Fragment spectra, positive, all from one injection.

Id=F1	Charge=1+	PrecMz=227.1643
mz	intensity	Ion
209.1535	1.00	C13H21O2+ (H2O lost)
133.1012	0.93	C10H13+ (C3H10O3 lost)
173.1325	0.91	C13H17+ (3 H2O lost)
191.1429	0.43	C13H19O+ (2 H2O lost)
81.0701	0.30	C6H9+
107.0855	0.26	C8H11+
125.0961	0.26	C8H13O+
163.1480	0.24	C12H19+ (CH2O2 + H2O lost)
97.0648	0.22	C6H9O+
131.0856	0.22	C10H11+ (C3H12O3 lost)
149.1325	0.20	C11H17+ (C2H6O3 lost)
95.0856	0.18	C7H11+
111.0804	0.18	C7H11O+
93.0699	0.17	C7H9+
91.0543	0.15	C7H7+
121.1011	0.15	C9H13+
105.0699	0.14	C8H9+
227.1643	0.13	precursor
145.1012	0.12	C11H13+ (C2H10O3 lost)
109.1013	0.11	C8H13+
147.1167	0.10	C11H15+ (C2H8O3 lost)
151.1116	0.09	C10H15O+ (C3H8O2 lost)
149.0963	0.09	C10H13O+ (C3H10O2 lost)
79.0544	0.08	C6H7+
109.0647	0.08	C7H9O+
83.0857	0.08	C6H11+
95.0492	0.08	C6H7O+
85.0651	0.07	C5H9O+
99.0804	0.07	C6H11O+
127.0753	0.07	C7H11O2+
167.1432	0.06	C11H19O+ (C2H4O2 lost)
119.0859	0.06	C9H11+
123.0800	0.05	C8H11O+
135.1170	0.05	C10H15+ (C3H8O3 lost)
117.0696	0.05	C9H9+
209.0805	0.05
Assignment: Ion formula C13H23O3+; adduct and structure open. (p = 1.00). Retention 8.2 min.

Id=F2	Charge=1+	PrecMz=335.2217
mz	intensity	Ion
317.2113	1.00	C20H29O3+ (H2O lost)
299.2004	0.96	C20H27O2+ (2 H2O lost)
335.2209	0.95	precursor
317.1743	0.86
275.2006	0.73	C18H27O2+ (C2H4O2 lost)
107.0856	0.61	C8H11+
159.1169	0.59	C12H15+
109.1012	0.58	C8H13+
257.1898	0.53	C18H25O+ (C2H6O3 lost)
145.1011	0.53	C11H13+
133.1011	0.53	C10H13+
119.0856	0.51	C9H11+
173.1325	0.50	C13H17+
121.1013	0.49	C9H13+
95.0856	0.49	C7H11+
93.0698	0.47	C7H9+
289.1795	0.46	C18H25O3+ (C2H6O lost)
201.1271	0.46	C14H17O+
185.1323	0.46	C14H17+
109.0648	0.42	C7H9O+
147.1168	0.41	C11H15+
149.0959	0.40	C10H13O+
271.1692	0.40	C18H23O2+ (C2H8O2 lost)
189.1273	0.39	C13H17O+
123.0805	0.38	C8H11O+
271.2048	0.37	C19H27O+ (CH2O2 + H2O lost)
81.0700	0.37	C6H9+
95.0490	0.36	C6H7O+
131.0853	0.34	C10H11+
171.1166	0.34	C13H15+
187.1480	0.33	C14H19+
173.0966	0.33	C12H13O+
105.0698	0.32	C8H9+
161.0961	0.32	C11H13O+
157.1010	0.32	C12H13+
299.1642	0.31
Assignment: Ion formula C20H31O4+; adduct and structure open. (p = 1.00). Retention 8.2 min.

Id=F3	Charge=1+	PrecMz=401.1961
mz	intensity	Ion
401.1949	1.00	precursor
189.0908	0.28	C12H13O2+
383.1848	0.14	C23H27O5+ (H2O lost)
204.1145	0.09	C13H16O2+•
221.1167	0.06	C13H17O3+
359.1854	0.06	C21H27O5+ (C2H2O lost)
243.1375	0.05	C16H19O2+
203.1061	0.04	C13H15O2+
269.1530	0.04	C18H21O2+
327.1584	0.03	C20H23O4+ (C3H6O2 lost)
345.1698	0.03	C20H25O5+ (C3H4O lost)
287.1636	0.03	C18H23O3+
317.1747	0.03	C19H25O4+ (C4H4O2 lost)
341.1739	0.03	C21H25O4+ (C2H4O2 lost)
365.1739	0.03	C23H25O4+ (2 H2O lost)
107.0855	0.03	C8H11+
163.1117	0.03	C11H15O+
219.1014	0.03	C13H15O3+
219.1374	0.03	C14H19O2+
141.0545	0.02	C7H9O3+
303.1584	0.02	C18H23O4+ (C5H6O2 lost)
149.0961	0.02	C10H13O+
355.1895	0.02	C22H27O4+ (CH2O2 lost)
109.0648	0.02	C7H9O+
145.1012	0.02	C11H13+
173.0958	0.02	C12H13O+
133.1011	0.02	C10H13+
135.0803	0.02	C9H11O+
171.1166	0.02	C13H15+
161.0962	0.02	C11H13O+
95.0855	0.02	C7H11+
337.1789	0.02	C22H25O3+ (CH2O2 + H2O lost)
119.0854	0.02	C9H11+
299.1638	0.02	C19H23O3+
245.1530	0.02	C16H21O2+
151.0751	0.02	C9H11O2+
Assignment: Ion formula C23H29O6+; adduct and structure open. (p = 1.00). Retention 8.3 min.

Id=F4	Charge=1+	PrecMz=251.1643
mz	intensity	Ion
109.1013	1.00	C8H13+
251.1640	0.69	precursor
233.1537	0.63	C15H21O2+ (H2O lost)
233.1173	0.52
193.1587	0.40	C13H21O+ (C2H2O2 lost)
175.1117	0.32	C12H15O+ (C3H8O2 lost)
85.0649	0.32	C5H9O+
205.1224	0.29	C13H17O2+ (C2H6O lost)
191.1430	0.25	C13H19O+ (C2H4O2 lost)
107.0855	0.24	C8H11+
215.1434	0.24	C15H19O+ (2 H2O lost)
193.1222	0.23	C12H17O2+ (C3H6O lost)
119.0855	0.23	C9H11+
95.0856	0.23	C7H11+
147.1167	0.23	C11H15+
145.1012	0.22	C11H13+
95.0492	0.21	C6H7O+
121.1012	0.20	C9H13+
187.1483	0.20	C14H19+ (CH2O2 + H2O lost)
105.0700	0.20	C8H9+
173.1323	0.20	C13H17+ (C2H6O3 lost)
205.1589	0.20	C14H21O+ (CH2O2 lost)
81.0700	0.20	C6H9+
93.0700	0.19	C7H9+
133.1011	0.19	C10H13+
159.1168	0.18	C12H15+ (C3H8O3 lost)
135.0805	0.16	C9H11O+
109.0648	0.16	C7H9O+
123.0805	0.16	C8H11O+
163.1118	0.15	C11H15O+ (C4H8O2 lost)
191.1064	0.15	C12H15O2+ (C3H8O lost)
149.0961	0.15	C10H13O+
131.0855	0.15	C10H11+
151.1117	0.15	C10H15O+
137.0961	0.14	C9H13O+
99.0442	0.14	C5H7O2+
Assignment: Ion formula C15H23O3+; adduct and structure open. (p = 1.00). Retention 8.3 min.

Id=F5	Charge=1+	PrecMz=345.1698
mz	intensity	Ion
345.1682	1.00	precursor
327.1588	0.36	C20H23O4+ (H2O lost)
299.1644	0.24	C19H23O3+ (CH2O2 lost)
281.1537	0.19	C19H21O2+ (CH2O2 + H2O lost)
327.1966	0.18
135.0805	0.18	C9H11O+
119.0855	0.16	C9H11+
285.1489	0.15	C18H21O3+ (C2H4O2 lost)
309.1478	0.15	C20H21O3+ (2 H2O lost)
133.1010	0.13	C10H13+
239.1428	0.12	C17H19O+
107.0855	0.12	C8H11+
95.0493	0.11	C6H7O+
123.0804	0.11	C8H11O+
157.1007	0.10	C12H13+
257.1536	0.10	C17H21O2+ (C3H4O3 lost)
241.1230	0.10	C16H17O2+
253.1588	0.10	C18H21O+ (C2H4O4 lost)
109.0650	0.10	C7H9O+
109.1014	0.10	C8H13+
81.0702	0.10	C6H9+
173.0964	0.10	C12H13O+
267.1376	0.09	C18H19O2+ (C2H6O3 lost)
171.1167	0.09	C13H15+
327.1222	0.09
95.0858	0.09	C7H11+
159.0804	0.09	C11H11O+
145.1011	0.09	C11H13+
159.1173	0.09	C12H15+
285.1129	0.09	C17H17O4+ (C3H8O lost)
93.0700	0.09	C7H9+
271.1326	0.08	C17H19O3+ (C3H6O2 lost)
135.1169	0.08	C10H15+
213.1273	0.08	C15H17O+
215.1068	0.08	C14H15O2+
225.1273	0.08	C16H17O+
Assignment: Ion formula C20H25O5+; adduct and structure open. (p = 1.00). Retention 8.3 min.

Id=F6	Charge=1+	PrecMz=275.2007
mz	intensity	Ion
275.2006	1.00	precursor
161.0961	0.91	C11H13O+
219.1381	0.39	C14H19O2+ (C4H8 lost)
201.1272	0.25	C14H17O+ (C4H10O lost)
143.0855	0.20	C11H11+
133.1011	0.19	C10H13+
95.0855	0.18	C7H11+
217.1585	0.16	C15H21O+ (C3H6O lost)
257.1169	0.16
257.1538	0.16
135.0805	0.16	C9H11O+
95.0491	0.15	C6H7O+
109.1013	0.15	C8H13+
93.0699	0.14	C7H9+
119.0856	0.14	C9H11+
159.1169	0.14	C12H15+
105.0698	0.13	C8H9+
173.1322	0.12	C13H17+
229.1225	0.12
257.1906	0.12	C18H25O+ (H2O lost)
121.1013	0.12	C9H13+
199.1483	0.11	C15H19+ (C3H8O2 lost)
157.1015	0.11	C12H13+
174.1276	0.11
147.1169	0.10	C11H15+
215.1064	0.10
183.1170	0.10
107.0856	0.10	C8H11+
145.1010	0.10	C11H13+
131.0858	0.09	C10H11+
215.1421	0.09	C15H19O+ (C3H8O lost)
229.1594	0.09	C16H21O+ (C2H6O lost)
197.1326	0.08	C15H17+ (C3H10O2 lost)
175.1114	0.08	C12H15O+
81.0701	0.08	C6H9+
109.0650	0.08	C7H9O+
Assignment: Ion formula C18H27O2+; adduct and structure open. (p = 1.00). Retention 8.3 min.

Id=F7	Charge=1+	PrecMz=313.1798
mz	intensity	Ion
313.1797	1.00	precursor
123.0803	0.24	C8H11O+
295.1662	0.15
95.0855	0.14	C7H11+
295.1333	0.14
267.1381	0.13	C18H19O2+ (C2H6O lost)
109.1011	0.13	C8H13+
193.0856	0.13	C11H13O3+
253.1602	0.12
119.0856	0.11	C9H11+
109.0647	0.11	C7H9O+
105.0698	0.11	C8H9+
93.0698	0.11	C7H9+
211.0957	0.11
137.0595	0.10	C8H9O2+
271.1691	0.10	C18H23O2+ (C2H2O lost)
165.0907	0.10	C10H13O2+
237.0919	0.10
99.0440	0.10	C5H7O2+
107.0855	0.09	C8H11+
159.1167	0.09	C12H15+
121.1008	0.09	C9H13+
145.1016	0.09	C11H13+
81.0700	0.09	C6H9+
149.0959	0.09	C10H13O+
253.1225	0.08	C17H17O2+ (C3H8O lost)
125.0963	0.08	C8H13O+
157.1013	0.08	C12H13+
151.0751	0.08	C9H11O2+
175.1116	0.08	C12H15O+
95.0491	0.08	C6H7O+
135.0807	0.08	C9H11O+
194.1541	0.07
236.1659	0.07
267.1742	0.07	C19H23O+ (CH2O2 lost)
267.1010	0.07
Assignment: Ion formula C20H25O3+; adduct and structure open. (p = 0.99). Retention 8.3 min.

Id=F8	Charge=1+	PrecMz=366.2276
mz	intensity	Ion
331.1899	1.00	C20H27O4+ (H2O + NH3 lost)
285.1843	0.54	C19H25O2+ (CH7NO3 lost)
349.2015	0.53	C20H29O5+ (NH3 lost)
313.1796	0.41	C20H25O3+ (2 H2O + NH3 lost)
303.1953	0.33	C19H27O3+ (CH5NO2 lost)
349.1641	0.24
229.1583	0.18	C16H21O+
262.0450	0.18
159.1169	0.14	C12H15+
219.1377	0.14	C14H19O2+
119.0857	0.13	C9H11+
303.1590	0.13	C18H23O4+ (C2H9NO lost)
331.1534	0.13
271.1690	0.13	C18H23O2+ (C2H9NO3 lost)
257.1537	0.12	C17H21O2+
157.1223	0.11	C9H17O2+
149.0961	0.11	C10H13O+
107.0855	0.11	C8H11+
133.1012	0.11	C10H13+
111.0803	0.11	C7H11O+
295.1700	0.11	C20H23O2+ (H9NO3 lost)
267.1748	0.11	C19H23O+ (CH9NO4 lost)
95.0855	0.11	C7H11+
289.1799	0.11	C18H25O3+ (C2H7NO2 lost)
203.1429	0.10	C14H19O+
93.0699	0.10	C7H9+
189.1641	0.10	C14H21+
145.1007	0.10	C11H13+
275.1645	0.10	C17H23O3+ (C3H9NO2 lost)
221.1158	0.10
189.1271	0.09	C13H17O+
161.0959	0.09	C11H13O+
81.0700	0.09	C6H9+
135.0806	0.09	C9H11O+
201.1277	0.09	C14H17O+
199.1479	0.08	C15H19+
Assignment: C20H32NO5+; most likely C20H28O5 as [M+NH4]+. No structure assigned. (p = 0.96). Retention 8.3 min.

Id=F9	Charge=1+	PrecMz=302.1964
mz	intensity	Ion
90.0550	1.00	C3H8NO2+
256.1906	0.70	C14H26NO3+ (CH2O2 lost)
149.1325	0.46	C11H17+
95.0855	0.30	C7H11+
81.0700	0.23	C6H9+
253.1436	0.18	C14H21O4+ (CH7NO lost)
93.0699	0.18	C7H9+
167.1431	0.17	C11H19O+
284.1865	0.16	C15H26NO4+ (H2O lost)
107.0856	0.16	C8H11+
88.0393	0.16	C3H6NO2+
211.1328	0.14	C12H19O3+ (C3H9NO2 lost)
302.1942	0.13	precursor
179.1067	0.13
109.1012	0.12	C8H13+
177.1275	0.11	C12H17O+
83.0856	0.11	C6H11+
121.1010	0.10	C9H13+
135.0805	0.10	C9H11O+
85.0284	0.09	C4H5O2+
167.1066	0.09	C10H15O2+
238.1799	0.09	C14H24NO2+ (CH2O2 + H2O lost)
127.0391	0.08	C6H7O3+
220.1693	0.08	C14H22NO+ (CH6O4 lost)
79.0544	0.08	C6H7+
194.1536	0.07	C12H20NO+
161.0960	0.07	C11H13O+
137.1323	0.06	C10H17+
97.0647	0.06	C6H9O+
193.1224	0.05	C12H17O2+
97.1013	0.05	C7H13+
266.1745	0.05	C15H24NO3+ (2 H2O lost)
189.1120	0.05	C9H17O4+
225.1491	0.05	C13H21O3+ (C2H7NO2 lost)
203.1799	0.05
155.1431	0.05	C10H19O+
Assignment: C15H28NO5+; most likely C15H27NO5 as [M+H]+. No structure assigned. (p = 0.98). Retention 8.3 min.

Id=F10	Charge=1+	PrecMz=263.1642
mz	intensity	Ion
263.1638	1.00	precursor
245.1536	0.27	C16H21O2+ (H2O lost)
107.0856	0.22	C8H11+
203.1429	0.19	C14H19O+ (C2H4O2 lost)
161.0961	0.17	C11H13O+
203.1062	0.16	C13H15O2+ (C3H8O lost)
245.1171	0.14
133.1012	0.14	C10H13+
217.1223	0.13	C14H17O2+ (C2H6O lost)
121.1011	0.13	C9H13+
159.1171	0.13	C12H15+
157.1012	0.13	C12H13+
119.0855	0.12	C9H11+
217.1586	0.12	C15H21O+ (CH2O2 lost)
175.1118	0.12	C12H15O+ (C4H8O2 lost)
185.1324	0.12	C14H17+ (C2H6O3 lost)
189.0912	0.11	C12H13O2+ (C4H10O lost)
123.0805	0.11	C8H11O+
83.0856	0.11	C6H11+
125.0961	0.11	C8H13O+
81.0700	0.10	C6H9+
147.0806	0.10	C10H11O+
189.1277	0.10	C13H17O+ (C3H6O2 lost)
95.0857	0.10	C7H11+
221.1532	0.10	C14H21O2+ (C2H2O lost)
95.0493	0.10	C6H7O+
143.0851	0.10	C11H11+
105.0698	0.09	C8H9+
145.1013	0.09	C11H13+
199.1480	0.09	C15H19+ (CH2O2 + H2O lost)
93.0699	0.09	C7H9+
109.0648	0.09	C7H9O+
149.0962	0.08	C10H13O+
161.1323	0.08	C12H17+
109.1012	0.08	C8H13+
231.1379	0.08	C15H19O2+ (CH4O lost)
Assignment: Ion formula C16H23O3+; adduct and structure open. (p = 1.00). Retention 8.3 min.

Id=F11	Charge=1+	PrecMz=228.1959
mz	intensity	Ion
95.0855	1.00	C7H11+
175.1481	0.67	C13H19+ (2 H2O + NH3 lost)
109.1012	0.63	C8H13+
81.0700	0.38	C6H9+
83.0856	0.33	C6H11+
193.1586	0.31	C13H21O+ (H2O + NH3 lost)
97.1011	0.27	C7H13+
133.1011	0.22	C10H13+ (C3H13NO2 lost)
119.0854	0.21	C9H11+
228.1960	0.19	precursor
93.0699	0.15	C7H9+
147.1164	0.12	C11H15+ (C2H11NO2 lost)
151.1484	0.12	C11H19+ (C2H7NO2 lost)
211.1690	0.12	C13H23O2+ (NH3 lost)
111.0804	0.10	C7H11O+
123.1170	0.10	C9H15+
137.0958	0.09
97.0648	0.09	C6H9O+
107.0854	0.09	C8H11+
123.0805	0.07	C8H11O+
135.1169	0.07	C10H15+ (C3H11NO2 lost)
135.0438	0.07
105.0697	0.07	C8H9+
85.0648	0.06	C5H9O+
149.1322	0.06	C11H17+ (C2H9NO2 lost)
151.1120	0.06	C10H15O+ (C3H11NO lost)
121.1011	0.05	C9H13+
79.0542	0.05	C6H7+
99.0805	0.05	C6H11O+
129.0913	0.05	C7H13O2+ (C6H13N lost)
111.1167	0.05	C8H15+
128.1068	0.05	C7H14NO+
91.0542	0.05	C7H7+
Assignment: Ion formula C13H26NO2+; adduct and structure open. Likely class: Fatty Acyls. (p = 1.00). Retention 8.4 min.

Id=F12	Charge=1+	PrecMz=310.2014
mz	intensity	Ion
116.0706	1.00	C5H10NO2+
310.2026	0.16	precursor
93.0699	0.16	C7H9+
292.1910	0.14	C17H26NO3+ (H2O lost)
177.1272	0.10	C12H17O+
135.1167	0.09	C10H15+
107.0855	0.07	C8H11+
247.1693	0.07	C16H23O2+ (CH5NO2 lost)
264.1961	0.07	C16H26NO2+ (CH2O2 lost)
81.0701	0.07	C6H9+
114.0549	0.06	C5H8NO2+
275.1649	0.06	C17H23O3+ (H2O + NH3 lost)
159.1167	0.06	C12H15+
293.1757	0.05	C17H25O4+ (NH3 lost)
149.1326	0.05	C11H17+
95.0855	0.05	C7H11+
99.0440	0.04	C5H7O2+
79.0544	0.04	C6H7+
133.1010	0.04	C10H13+
Assignment: Ion formula C17H28NO4+; adduct and structure open. Likely class: Carboxylic acids and derivatives. (p = 1.00). Retention 8.4 min.

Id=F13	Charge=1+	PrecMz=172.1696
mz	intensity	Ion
172.1695	1.00	precursor
130.1590	0.16	C8H20N+ (C2H2O lost)
116.1070	0.15	C6H14NO+ (C4H8 lost)
148.9769	0.01
154.0864	0.01
109.1011	0.01	C8H13+ (C2H9NO lost)
Assignment: C10H22NO+; most likely C10H21NO as [M+H]+. No structure assigned. (p = 0.98). Retention 8.4 min.
Structure candidates for C10H21NO [M+H]+, most likely first: 0.17 N,N-Dibutylacetamide, CCCCN(CCCC)C(C)=O | 0.83 none of these

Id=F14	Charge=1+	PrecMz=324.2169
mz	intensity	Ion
324.2171	1.00	precursor
88.0758	0.73	C4H10NO+
306.2065	0.26	C18H28NO3+ (H2O lost)
278.2115	0.22	C17H28NO2+ (CH2O2 lost)
195.1378	0.22	C12H19O2+
250.1439	0.17	C14H20NO3+ (C4H10O lost)
289.1796	0.14	C18H25O3+ (H2O + NH3 lost)
149.1324	0.10	C11H17+
114.0549	0.10	C5H8NO2+
109.1012	0.09	C8H13+
135.0804	0.08	C9H11O+
151.0753	0.07	C9H11O2+
271.1695	0.06	C18H23O2+ (2 H2O + NH3 lost)
95.0855	0.06	C7H11+
247.1690	0.06	C16H23O2+ (C2H7NO2 lost)
109.0648	0.05	C7H9O+
177.1275	0.04	C12H17O+
307.1906	0.04	C18H27O4+ (NH3 lost)
139.0753	0.04	C8H11O2+
151.1485	0.04	C11H19+
279.0934	0.04
107.0854	0.04	C8H11+
137.0960	0.04	C9H13O+
167.1428	0.03	C11H19O+
191.1431	0.03	C13H19O+
149.0960	0.03	C10H13O+
219.1381	0.03	C14H19O2+
222.1487	0.03	C13H20NO2+
133.1012	0.03	C10H13+
163.0751	0.03	C10H11O2+
231.1379	0.03	C15H19O2+ (C3H11NO2 lost)
Assignment: Ion formula C18H30NO4+; adduct and structure open. (p = 1.00). Retention 8.4 min.

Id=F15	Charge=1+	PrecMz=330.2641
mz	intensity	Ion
85.0285	1.00	C4H5O2+
330.2639	0.62	precursor
271.1903	0.13	C15H27O4+ (C3H9N lost)
95.0855	0.07	C7H11+
Assignment: [M+H]+ of CAR 11:0, C18H35NO4 (rule-based lipid annotation). Retention 8.4 min.

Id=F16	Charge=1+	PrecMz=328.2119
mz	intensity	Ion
116.0706	1.00	C5H10NO2+
328.2127	0.33	precursor
282.2064	0.20	C16H28NO3+ (CH2O2 lost)
114.0550	0.12	C5H8NO2+
310.2023	0.10
81.0700	0.07	C6H9+
292.1915	0.06	C17H26NO3+ (2 H2O lost)
95.0855	0.06	C7H11+
149.1325	0.06	C11H17+
177.1274	0.06	C12H17O+
107.0492	0.04	C7H7O+
93.0700	0.04	C7H9+
264.1963	0.04	C16H26NO2+ (CH2O2 + H2O lost)
Assignment: Ion formula C17H30NO5+; adduct and structure open. (p = 1.00). Retention 8.5 min.

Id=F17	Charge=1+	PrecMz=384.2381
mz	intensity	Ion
331.1902	1.00	C20H27O4+ (2 H2O + NH3 lost)
313.1798	0.97	C20H25O3+ (H9NO3 lost)
349.2011	0.96	C20H29O5+ (H2O + NH3 lost)
251.1641	0.58	C15H23O3+
205.1223	0.56	C13H17O2+
123.0804	0.50	C8H11O+
179.1067	0.47	C11H15O2+
95.0855	0.28	C7H11+
141.0909	0.26	C8H13O2+
111.0440	0.24	C6H7O2+
233.1534	0.20	C15H21O2+
119.0857	0.19	C9H11+
121.1011	0.18	C9H13+
163.1117	0.18	C11H15O+
145.1012	0.16	C11H13+
107.0855	0.16	C8H11+
285.1850	0.16	C19H25O2+ (CH9NO4 lost)
367.2143	0.14
137.0961	0.14	C9H13O+
127.0751	0.14	C7H11O2+
303.1944	0.14
135.0802	0.12	C9H11O+
81.0702	0.12	C6H9+
125.0962	0.12	C8H13O+
161.0960	0.12	C11H13O+
271.1700	0.11	C18H23O2+
109.1013	0.10	C8H13+
109.0648	0.10	C7H9O+
151.0755	0.10	C9H11O2+
93.0699	0.10	C7H9+
165.0911	0.10	C10H13O2+
133.1012	0.09	C10H13+
153.0910	0.09	C9H13O2+
147.0801	0.09	C10H11O+
147.1170	0.09	C11H15+
189.1275	0.08	C13H17O+
Assignment: C20H34NO6+; most likely C20H30O6 as [M+NH4]+. No structure assigned. (p = 0.99). Retention 8.5 min.

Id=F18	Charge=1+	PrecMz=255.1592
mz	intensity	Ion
195.1378	1.00	C12H19O2+ (C2H4O2 lost)
109.1012	0.16	C8H13+
139.0752	0.12	C8H11O2+
149.1324	0.11	C11H17+
151.1480	0.11	C11H19+
255.1591	0.11	precursor
167.1430	0.09	C11H19O+ (C3H4O3 lost)
137.0960	0.06	C9H13O+
95.0855	0.05	C7H11+
191.1430	0.04	C13H19O+ (CH2O2 + H2O lost)
125.0960	0.04	C8H13O+
Assignment: Ion formula C14H23O4+; adduct and structure open. (p = 0.99). Retention 8.5 min.

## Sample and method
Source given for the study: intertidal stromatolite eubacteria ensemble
Instrument: Q Exactive
Study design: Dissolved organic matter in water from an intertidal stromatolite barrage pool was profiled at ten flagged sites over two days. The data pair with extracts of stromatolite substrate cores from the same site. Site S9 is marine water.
Sample metadata: extract: methanol (100%); setting: stromatolite barrage pool; material: pool water (dissolved organic matter); site: S4; method: C18 reverse phase, positive ESI, Q Exactive
Title: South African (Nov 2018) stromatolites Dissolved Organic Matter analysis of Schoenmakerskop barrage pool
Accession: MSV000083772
